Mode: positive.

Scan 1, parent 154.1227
55.055:3[C4H7+ (loss of C5H9NO)] 56.050:45[C3H6N+ (loss of C6H10O)] 56.965:3 67.055:20[C5H7+ (loss of C4H9NO)] 68.049:2[C4H6N+ (loss of C5H10O)] 69.070:15[C5H9+ (loss of C4H7NO)] 72.045:3[C3H6NO+ (loss of C6H10)] 81.070:4[C6H9+ (loss of C3H7NO)] 91.054:11[C7H7+ (loss of C2H9NO)] 93.070:6[C7H9+ (loss of C2H7NO)] 94.037:3 94.073:2 95.049:5[C6H7O+ (loss of C3H9N)] 95.085:8[C7H11+ (loss of C2H5NO)] 96.053:5 107.085:2[C8H11+ (loss of CH5NO)] 109.101:27[C8H13+ (loss of CH3NO)] 110.096:4[C7H12N+ (loss of C2H4O)] 111.044:4 111.081:4[C7H11O+ (loss of C2H5N)] 111.117:2[C8H15+ (loss of HNCO)] 112.048:12 112.084:3 119.086:8[C9H11+ (loss of H2O + NH3)] 126.063:10 136.112:7[C9H14N+ (loss of H2O)] 137.096:11[C9H13O+ (loss of NH3)] 154.123:100[C9H16NO+ (precursor)]
Annotation: Ion formula C9H16NO+; adduct and structure open. (p = 1.00). Observed at 2.5 min.

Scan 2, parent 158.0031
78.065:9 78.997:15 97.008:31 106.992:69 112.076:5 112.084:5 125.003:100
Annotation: Unassigned. Observed at 1.4 min.

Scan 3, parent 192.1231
69.070:13[C5H9+] 71.976:4 78.026:5 78.031:12 83.086:8[C6H11+] 86.864:4 97.065:29[C6H9O+ (loss of C2H9NO3)] 99.044:17[C5H7O2+ (loss of C3H11NO2)] 101.060:13[C5H9O2+ (loss of C3H9NO2)] 111.081:32[C7H11O+ (loss of CH7NO3)] 115.075:31[C6H11O2+ (loss of C2H7NO2)] 127.076:7[C7H11O2+ (loss of CH7NO2)] 129.055:31[C6H9O3+ (loss of C2H9NO)] 129.092:7[C7H13O2+ (loss of CH5NO2)] 139.075:100[C8H11O2+ (loss of 2 H2O + NH3)] 146.096:8 150.066:16 157.049:8 157.086:86[C8H13O3+ (loss of H2O + NH3)] 164.035:13 175.096:9[C8H15O4+ (loss of NH3)]
Annotation: Ion formula C8H18NO4+; adduct and structure open. (p = 1.00). Observed at 0.5 min.

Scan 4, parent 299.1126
61.029:9[C2H5O2+] 81.034:6[C5H5O+] 91.039:7[C3H7O3+] 95.049:5[C6H7O+] 99.045:8[C5H7O2+] 177.055:6[C10H9O3+] 178.063:12[C10H10O3+•] 181.086:10[C10H13O3+] 182.058:12[C9H10O4+•] 191.071:5[C11H11O3+] 192.078:39[C11H12O3+•] 193.086:5[C11H13O3+] 194.058:100[C10H10O4+•] 195.101:11[C11H15O3+] 197.081:36[C10H13O4+] 203.070:5[C12H11O3+ (loss of C2H8O4)] 208.074:20[C11H12O4+•] 209.081:57[C11H13O4+ (loss of C3H6O3)] 219.103:6[C13H15O3+ (loss of CH4O4)] 220.073:18[C12H12O4+•] 223.097:29[C12H15O4+ (loss of C2H4O3)] 233.082:5[C13H13O4+ (loss of CH6O3)] 235.097:24[C13H15O4+ (loss of CH2O2 + H2O)] 236.068:23[C12H12O5+•] 251.092:55[C13H15O5+ (loss of CH4O2)] 263.092:19[C14H15O5+ (loss of 2 H2O)] 281.103:7[C14H17O6+ (loss of H2O)] 299.113:6[C14H19O7+ (precursor)]
Annotation: Ion formula C14H19O7+; adduct and structure open. (p = 0.99). Observed at 2.2 min.

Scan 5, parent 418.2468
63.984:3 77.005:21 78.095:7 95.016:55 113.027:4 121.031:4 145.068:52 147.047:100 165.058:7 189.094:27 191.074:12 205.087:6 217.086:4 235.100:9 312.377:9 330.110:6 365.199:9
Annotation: Unknown. Observed at 2.6 min.

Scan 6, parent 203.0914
55.018:3 59.068:2 79.055:5[C6H7+] 81.070:4 83.049:3 83.086:7[C6H11+] 87.064:2 93.070:13[C7H9+] 107.086:6[C8H11+ (loss of CH4O5)] 111.080:18[C7H11O+ (loss of C2H4O4)] 121.065:6[C8H9O+ (loss of CH6O4)] 121.101:3 125.060:2 125.096:4 129.019:5[C5H5O4+ (loss of C4H10O)] 131.085:2 134.116:2 139.076:100[C8H11O2+ (loss of CH2O2 + H2O)] 167.071:27[C9H11O3+ (loss of 2 H2O)] 167.106:2 171.116:2 191.087:2
Annotation: C9H15O5+; most likely C9H14O5 as [M+H]+. No structure assigned. (p = 0.89). Observed at 1.9 min.

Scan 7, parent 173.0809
55.055:4 67.055:5 71.049:6 78.055:5 79.055:6[C6H7+ (loss of C2H6O4)] 81.070:55[C6H9+ (loss of C2H4O4)] 83.049:8 85.029:5 85.065:8 90.948:5 91.055:3[C7H7+ (loss of CH6O4)] 93.070:13[C7H9+ (loss of CH4O4)] 95.049:4[C6H7O+ (loss of C2H6O3)] 95.080:3 95.086:15 97.065:22[C6H9O+ (loss of C2H4O3)] 99.044:19 109.065:77[C7H9O+ (loss of CH2O2 + H2O)] 109.101:6 111.044:30[C6H7O2+ (loss of C2H6O2)] 113.060:5[C6H9O2+ (loss of C2H4O2)] 119.050:4[C8H7O+ (loss of 3 H2O)] 127.075:38[C7H11O2+ (loss of CH2O2)] 137.060:100[C8H9O2+ (loss of 2 H2O)] 137.096:6 155.070:27[C8H11O3+ (loss of H2O)] 155.107:23 173.081:12[C8H13O4+ (precursor)]
Annotation: Level 3: related to the [M+H]+ ion of Terrein, CC=CC1=CC(=O)C(O)C1O, with +H2O (+18.0106 Da). That gives C8H13O4+. The formula is firmer than the structure. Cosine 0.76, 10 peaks. Observed at 1.1 min.

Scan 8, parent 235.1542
55.055:4 57.070:2 59.050:2 67.055:2 69.034:2 73.065:4 75.063:2 79.054:2 85.065:19[C5H9O+] 87.044:46[C4H7O2+] 89.060:100[C4H9O2+] 95.049:2 95.086:1 97.101:2 99.044:2 107.085:2 121.100:1 125.096:3 129.091:14[C7H13O2+] 133.086:25[C6H13O3+] 147.081:2 163.112:2 175.075:3 175.111:3 177.091:2 189.091:2 217.123:3 235.154:3[C11H23O5+ (precursor)]
Annotation: C11H23O5+; most likely C11H22O5 as [M+H]+. No structure assigned. Class: Organooxygen compounds. (p = 0.96). Observed at 2.5 min.
Possible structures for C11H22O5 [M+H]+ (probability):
2-[2-[2-(2-prop-2-enoxyethoxy)ethoxy]ethoxy]ethanol, C=CCOCCOCCOCCOCCO, p=0.38
2-[2-[2-(2-prop-1-en-2-yloxyethoxy)ethoxy]ethoxy]ethanol, C=C(C)OCCOCCOCCOCCO, p=0.12
not listed, p=0.50

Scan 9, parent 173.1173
60.044:3 67.055:14[C5H7+] 69.034:5[C4H5O+] 69.070:4 71.050:12[C4H7O+] 79.054:11[C6H7+ (loss of C3H10O3)] 81.034:4 81.070:100[C6H9+ (loss of C3H8O3)] 83.050:6[C5H7O+ (loss of C4H10O2)] 85.029:37[C4H5O2+ (loss of C5H12O)] 85.065:15[C5H9O+ (loss of C4H8O2)] 91.054:4[C7H7+ (loss of C2H10O3)] 93.070:4 95.049:3 95.086:32[C7H11+ (loss of C2H6O3)] 97.065:5[C6H9O+ (loss of C3H8O2)] 99.044:9[C5H7O2+ (loss of C4H10O)] 99.081:4 100.112:4 109.065:26[C7H9O+ (loss of C2H8O2)] 109.101:23[C8H13+ (loss of CH2O2 + H2O)] 113.060:6[C6H9O2+ (loss of C3H8O)] 113.096:8[C7H13O+ (loss of C2H4O2)] 119.086:19[C9H11+ (loss of 3 H2O)] 127.075:93[C7H11O2+ (loss of C2H6O)] 127.112:31[C8H15O+ (loss of CH2O2)] 137.096:25[C9H13O+ (loss of 2 H2O)] 155.107:19[C9H15O2+ (loss of H2O)]
Annotation: C9H17O3+; most likely C9H16O3 as [M+H]+. No structure assigned. (p = 0.91). Observed at 2.3 min.

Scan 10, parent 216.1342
69.052:3 70.066:20[C4H8N+] 90.919:3 91.080:3 100.040:8[C4H6NO2+] 129.887:3 152.082:27[C7H10N3O+ (loss of C2H8O2)] 170.093:12[C7H12N3O2+ (loss of C2H6O)] 198.124:100[C9H16N3O2+ (loss of H2O)] 216.135:27[C9H18N3O3+ (precursor)]
Annotation: Formula only (level 4): C9H17N3O3, [M+H]+. Observed at 0.4 min.

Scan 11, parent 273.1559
60.056:5 70.066:21[C4H8N+] 72.081:7[C4H10N+] 99.044:21[C5H7O2+] 112.087:11[C5H10N3+] 114.103:8[C5H12N3+] 115.087:9[C5H11N2O+] 116.071:14[C5H10NO2+] 152.108:7[C9H14NO+] 157.905:6 158.093:24[C6H12N3O2+] 173.013:16 174.992:7 175.119:29[C6H15N4O2+ (loss of C5H6O2)] 180.114:6[C9H14N3O+ (loss of C2H7NO3)] 218.014:6 238.119:16[C11H16N3O3+ (loss of H2O + NH3)] 241.127:6 255.144:11 273.156:100[C11H21N4O4+ (precursor)]
Annotation: C11H21N4O4+; most likely C11H20N4O4 as [M+H]+. No structure assigned. Class: Carboxylic acids and derivatives. (p = 0.93). Observed at 0.4 min.
Possible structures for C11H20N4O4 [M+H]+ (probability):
CC(=O)CCC(=O)NC(CCCNC(=N)N)C(=O)O (in silico), p=0.12
not listed, p=0.88

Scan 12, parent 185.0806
71.050:22[C4H7O+] 79.054:24[C6H7+] 81.070:39[C6H9+] 85.029:16[C4H5O2+] 85.065:46[C5H9O+] 93.070:24[C7H9+ (loss of C2H4O4)] 95.050:25[C6H7O+ (loss of C3H6O3)] 96.081:30 97.065:24[C6H9O+ (loss of C3H4O3)] 99.044:100[C5H7O2+ (loss of C4H6O2)] 107.049:14[C7H7O+ (loss of C2H6O3)] 107.086:22[C8H11+ (loss of CH2O4)] 109.065:35[C7H9O+ (loss of C2H4O3)] 111.044:16[C6H7O2+ (loss of C3H6O2)] 111.081:16[C7H11O+ (loss of C2H2O3)] 113.060:20[C6H9O2+ (loss of C3H4O2)] 121.064:26[C8H9O+ (loss of CH2O2 + H2O)] 121.101:18 124.076:57 125.060:37[C7H9O2+ (loss of C2H4O2)] 139.076:20[C8H11O2+ (loss of CH2O2)] 141.055:48[C7H9O3+ (loss of C2H4O)] 142.087:37 149.060:20[C9H9O2+ (loss of 2 H2O)] 149.096:17 167.070:24[C9H11O3+ (loss of H2O)] 167.107:23 185.079:28
Annotation: Ion formula C9H13O4+; adduct and structure open. (p = 0.96). Observed at 0.4 min.

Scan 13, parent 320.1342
71.013:4 85.029:25[C4H5O2+] 86.097:5 91.040:5[C3H7O3+] 97.029:7[C5H5O2+] 109.029:62[C6H5O2+] 127.040:10[C6H7O3+] 141.055:100[C7H9O3+] 145.050:10[C6H9O4+]
Annotation: Ion formula C13H22NO8+; adduct and structure open. Class: Organooxygen compounds. (p = 1.00). Observed at 0.5 min.

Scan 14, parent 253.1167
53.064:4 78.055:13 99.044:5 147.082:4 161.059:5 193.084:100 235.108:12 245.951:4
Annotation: Unassigned. Observed at 1.1 min.

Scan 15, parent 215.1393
55.055:5[C4H7+] 56.050:4[C3H6N+] 57.034:5[C3H5O+] 61.040:41 67.055:10[C5H7+] 71.013:12[C3H3O2+] 71.050:7[C4H7O+] 81.070:4[C6H9+] 83.086:4[C6H11+] 85.040:16[C3H5N2O+] 93.070:6[C7H9+] 95.086:71[C7H11+] 99.044:8[C5H7O2+] 101.060:8[C5H9O2+] 109.101:13[C8H13+] 111.081:9[C7H11O+] 119.086:6[C9H11+ (loss of CH8N2O3)] 126.128:6[C8H16N+ (loss of C2H3NO3)] 129.055:5[C6H9O3+ (loss of C4H10N2)] 133.101:8 137.096:10[C9H13O+ (loss of CH6N2O2)] 139.075:6[C8H11O2+ (loss of C2H8N2O)] 151.112:17 154.123:26[C9H16NO+ (loss of CH3NO2)] 155.107:88[C9H15O2+ (loss of CH4N2O)] 179.107:14 197.117:10 215.140:100[C10H19N2O3+ (precursor)]
Annotation: C10H19N2O3+; most likely C10H18N2O3 as [M+H]+. No structure assigned. (p = 0.93). Observed at 2.4 min.
Possible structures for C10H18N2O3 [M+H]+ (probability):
Dethiobiotin, CC1NC(=O)NC1CCCCCC(=O)O, p=0.33
not listed, p=0.67

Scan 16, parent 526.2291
84.998:6 190.061:6 211.076:100[C14H11O2+] 225.092:19[C15H13O2+] 225.745:7 251.107:12[C17H15O2+] 253.086:25[C16H13O3+] 275.107:11[C19H15O2+] 293.117:17 311.128:29
Annotation: C25H36NO11+; most likely C25H32O11 as [M+NH4]+. No structure assigned. Class: Diarylheptanoids. (p = 0.95). Observed at 2.2 min.

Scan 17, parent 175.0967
55.018:13[C3H3O+] 55.055:8[C4H7+] 60.056:22 67.055:5[C5H7+] 69.034:6[C4H5O+] 69.070:33[C5H9+] 70.065:27 71.050:18[C4H7O+] 83.049:11[C5H7O+ (loss of C3H8O3)] 83.086:19[C6H11+ (loss of C2H4O4)] 85.065:6[C5H9O+ (loss of C3H6O3)] 87.045:8[C4H7O2+ (loss of C4H8O2)] 93.070:16[C7H9+ (loss of CH6O4)] 97.029:10[C5H5O2+ (loss of C3H10O2)] 97.065:90[C6H9O+ (loss of C2H6O3)] 99.044:47[C5H7O2+ (loss of C3H8O2)] 101.060:25[C5H9O2+ (loss of C3H6O2)] 111.045:8[C6H7O2+ (loss of C2H8O2)] 111.081:71[C7H11O+ (loss of CH2O2 + H2O)] 115.076:85[C6H11O2+ (loss of C2H4O2)] 116.071:16 127.076:17[C7H11O2+ (loss of CH4O2)] 129.055:27[C6H9O3+ (loss of C2H6O)] 129.091:19[C7H13O2+ (loss of CH2O2)] 139.040:5 139.075:100[C8H11O2+ (loss of 2 H2O)] 157.050:5 157.086:43[C8H13O3+ (loss of H2O)]
Annotation: Ion C8H15O4+; neutral C8H14O4, RDBE 2; structure open. Observed at 0.4 min.

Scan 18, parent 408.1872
55.934:5 59.955:6 78.035:16 84.972:8 141.045:6 167.071:100[C9H11O3+] 172.208:7 181.957:6[C2NO9+] 211.097:16[C11H15O4+] 312.154:22 395.323:7
Annotation: C17H30NO10+; most likely C17H26O10 as [M+NH4]+. No structure assigned. (p = 0.92). Observed at 0.6 min.
Possible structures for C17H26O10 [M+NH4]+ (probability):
Todatriol glucoside, COc1cc(CC(O)COC2OC(CO)C(O)C(O)C2O)cc(O)c1OC, p=0.12
COc1cc(CC(O)CO)cc(OC)c1OC1OC(CO)C(O)C(O)C1O, p=0.08
not listed, p=0.80

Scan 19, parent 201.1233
55.055:4[C4H7+] 56.050:7[C3H6N+] 67.055:2 71.049:1 79.054:2 81.070:5[C6H9+] 93.070:2 95.049:2 95.086:43[C7H11+] 97.065:3 97.101:19[C7H13+] 99.044:8[C5H7O2+] 105.070:2 112.112:4[C7H14N+ (loss of C2H3NO3)] 119.086:1 122.096:4[C8H12N+ (loss of CH5NO3)] 123.081:23[C8H11O+ (loss of CH6N2O2)] 127.075:2 137.096:3 140.107:100[C8H14NO+ (loss of CH3NO2)] 141.091:2 147.081:2 155.107:3 158.118:26[C8H16NO2+ (loss of HNCO)] 165.092:5 166.087:2 183.101:5 183.114:1
Annotation: Ion formula C9H17N2O3+; adduct and structure open. (p = 1.00). Observed at 1.9 min.

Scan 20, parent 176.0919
67.058:6 70.066:16 71.050:12[C4H7O+] 78.040:15 88.108:6 95.049:8[C6H7O+ (loss of CH7NO3)] 99.044:7[C5H7O2+ (loss of C2H7NO2)] 106.992:8 113.060:48[C6H9O2+ (loss of CH5NO2)] 113.071:13 125.003:11 141.055:100[C7H9O3+ (loss of H2O + NH3)] 141.092:11 159.065:34[C7H11O4+ (loss of NH3)] 159.077:13
Annotation: C7H14NO4+; most likely C7H10O4 as [M+NH4]+. No structure assigned. (p = 0.92). Observed at 0.7 min.

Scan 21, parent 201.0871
79.054:7[C6H7+] 83.049:10[C5H7O+] 84.045:100[C4H6NO+] 85.065:7[C5H9O+] 90.055:89[C3H8NO2+] 93.070:10[C7H9+] 95.049:22[C6H7O+] 95.086:14[C7H11+] 97.065:17[C6H9O+] 99.044:14[C5H7O2+] 101.060:13[C5H9O2+] 109.065:16[C7H9O+ (loss of CH4N2O3)] 109.101:9 111.081:10[C7H11O+ (loss of CH2N2O3)] 113.060:12[C6H9O2+ (loss of C2H4N2O2)] 123.081:16 127.076:8[C7H11O2+ (loss of CH2N2O2)] 137.060:22 137.096:7 141.055:10[C7H9O3+ (loss of CH4N2O)] 147.081:7 155.070:13 155.082:21[C7H11N2O2+ (loss of CH2O2)] 155.106:9 165.054:9 165.091:22 183.102:15 201.089:9[C8H13N2O4+ (precursor)]
Annotation: Ion formula C8H13N2O4+; adduct and structure open. Class: Carboxylic acids and derivatives. (p = 1.00). Observed at 0.4 min.

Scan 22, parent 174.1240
73.029:5[C3H5O2+] 78.036:13 84.045:6[C4H6NO+ (loss of C3H10N2O)] 86.060:7[C4H8NO+ (loss of C3H8N2O)] 87.044:59[C4H7O2+ (loss of C3H9N3)] 97.065:7[C6H9O+ (loss of CH7N3O)] 99.044:11[C5H7O2+ (loss of C2H9N3)] 100.050:12[C3H6N3O+ (loss of C4H10O)] 115.076:100[C6H11O2+ (loss of CH5N3)] 128.081:11[C5H10N3O+ (loss of C2H6O)] 132.102:9[C6H14NO2+ (loss of CH2N2)] 157.098:6[C7H13N2O2+ (loss of NH3)] 164.975:6 174.124:84[C7H16N3O2+ (precursor)]
Annotation: C7H16N3O2+; most likely C7H15N3O2 as [M+H]+. No structure assigned. Class: Carboxylic acids and derivatives. (p = 0.97). Observed at 0.6 min.
Possible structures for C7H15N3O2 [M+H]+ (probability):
ethyl 4-(diaminomethylideneamino)butanoate, CCOC(=O)CCCNC(=N)N (in silico), p=0.17
not listed, p=0.83

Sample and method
Organism: Homo sapiens
Acquired on: Q Exactive
Study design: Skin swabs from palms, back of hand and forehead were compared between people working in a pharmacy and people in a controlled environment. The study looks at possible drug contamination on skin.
Sample metadata: material: skin swab
Title: Pharm vs Control Skin study
Keywords: Skin, Metabolomics, Drugs
